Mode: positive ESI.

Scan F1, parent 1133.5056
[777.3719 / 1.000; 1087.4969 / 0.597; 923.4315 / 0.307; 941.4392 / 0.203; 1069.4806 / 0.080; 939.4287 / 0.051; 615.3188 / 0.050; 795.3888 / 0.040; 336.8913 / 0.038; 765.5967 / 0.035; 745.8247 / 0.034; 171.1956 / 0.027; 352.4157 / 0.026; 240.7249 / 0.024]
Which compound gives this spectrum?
Unassigned. RT 5.0 min.

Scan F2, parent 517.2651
[211.1691 / 1.000 = C13H23O2+; 99.0809 / 0.728 = C6H11O+; 193.1587 / 0.387 = C13H21O+; 127.0390 / 0.342 = C6H7O3+; 135.1168 / 0.296 = C10H15+; 145.0495 / 0.281 = C6H9O4+; 85.0290 / 0.192 = C4H5O2+; 103.0394 / 0.190; 155.1064 / 0.172 = C9H15O2+; 109.1012 / 0.110 = C8H13+; 175.1481 / 0.110 = C13H19+; 336.8993 / 0.106; 163.0599 / 0.093; 97.0290 / 0.086 = C5H5O2+; 109.0289 / 0.082 = C6H5O2+; 187.0600 / 0.075; 107.0862 / 0.062 = C8H11+; 121.1007 / 0.062 = C9H13+; 95.0858 / 0.060 = C7H11+; 133.1004 / 0.059 = C10H13+; 119.0861 / 0.059 = C9H11+; 137.0959 / 0.058 = C9H13O+; 271.0809 / 0.057; 336.8587 / 0.050; 123.1171 / 0.050 = C9H15+; 93.0704 / 0.045 = C7H9+; 205.0706 / 0.045; 165.1641 / 0.043 = C12H21+]
What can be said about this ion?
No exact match. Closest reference: a known compound, CC1CCC2(O1)C(C)(C)CC(OC1OC(COC3OCC(O)(CO)C3O)C(O)C(O)C1O)CC2(C)O ([M+H-H2O]+ 505.2643), shifted by +12.0000 (+C). Ion formula C25H41O11+. The scaffold is a hypothesis. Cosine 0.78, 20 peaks. RT 5.1 min.

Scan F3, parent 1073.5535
[189.0757 / 1.000 = C8H13O5+; 253.1949 / 0.622 = C19H25+; 129.0547 / 0.594 = C6H9O3+; 85.0289 / 0.383 = C4H5O2+; 271.2054 / 0.336 = C19H27O+; 111.0443 / 0.325 = C6H7O2+; 171.0651 / 0.230 = C8H11O4+; 415.3206 / 0.147 = C27H43O3+; 83.0496 / 0.147 = C5H7O+; 911.4969 / 0.122 = C47H75O17+ loss of C6H10O5; 115.0757 / 0.117 = C6H11O2+; 109.0649 / 0.107 = C7H9O+; 167.1068 / 0.102 = C10H15O2+; 113.0601 / 0.093 = C6H9O2+; 397.3098 / 0.070 = C27H41O2+; 117.0549 / 0.065 = C5H9O3+; 157.1012 / 0.060 = C12H13+; 127.0394 / 0.058 = C6H7O3+; 147.1169 / 0.058 = C11H15+; 145.0495 / 0.055 = C6H9O4+; 283.2420 / 0.053 = C21H31+; 97.0289 / 0.050 = C5H5O2+; 239.0911 / 0.044 = C12H15O5+; 147.0650 / 0.042 = C6H11O4+; 97.0654 / 0.039 = C6H9O+; 159.1168 / 0.037 = C12H15+; 255.2104 / 0.037 = C19H27+; 187.0605 / 0.037 = C8H11O5+]
What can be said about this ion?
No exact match. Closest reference: Protodioscin, CC(CCC1(O)OC2CC3C4CC=C5CC(OC6OC(CO)C(OC7OC(C)C(O)C(O)C7O)C(O)C6OC6OC(C)C(O)C(O)C6O)CCC5(C)C4CCC3(C)C2C1C)COC1OC(CO)C(O)C(O)C1O ([M+H-H2O]+ 1031.5421), shifted by +42.0106 (+C2H2O). Ion formula C53H85O22+. Treat the relationship as a lead only. RT 5.2 min.

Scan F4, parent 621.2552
[147.0441 / 1.000 = C9H7O2+; 395.0969 / 0.351 = C18H19O10+; 165.0544 / 0.107 = C9H9O3+; 209.1537 / 0.091 = C13H21O2+; 149.0967 / 0.082 = C10H13O+; 109.0287 / 0.077 = C6H5O2+; 191.1422 / 0.062; 337.0948 / 0.059; 337.0578 / 0.057; 127.0389 / 0.055 = C6H7O3+; 449.6817 / 0.036; 291.0860 / 0.036; 327.9237 / 0.032; 211.8475 / 0.031; 119.0505 / 0.029; 140.9255 / 0.029; 67.9357 / 0.028; 128.8352 / 0.027]
Annotation?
Composition C31H41O13+; not identified further. Confidence 0.96. RT 5.6 min.

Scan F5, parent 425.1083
[177.0546 / 1.000 = C10H9O3+; 59.0499 / 0.357 = C3H7O+; 117.0912 / 0.229 = C6H13O2+; 425.1067 / 0.088 = precursor; 175.1328 / 0.068; 145.0281 / 0.064 = C9H5O2+; 109.0287 / 0.053 = C6H5O2+; 127.0388 / 0.044 = C6H7O3+; 321.0963 / 0.036; 336.9572 / 0.022; 195.0652 / 0.021]
What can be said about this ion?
Composition C19H21O11+; not identified further. Confidence 0.93. RT 6.2 min.

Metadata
Organism or sample type: Strelitzia
Instrument: Orbitrap Fusion
Study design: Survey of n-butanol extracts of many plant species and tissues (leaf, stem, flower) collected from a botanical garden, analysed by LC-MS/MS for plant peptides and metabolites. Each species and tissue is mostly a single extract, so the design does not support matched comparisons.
Material: leaf
Setting: botanical garden, adult live plants
Title: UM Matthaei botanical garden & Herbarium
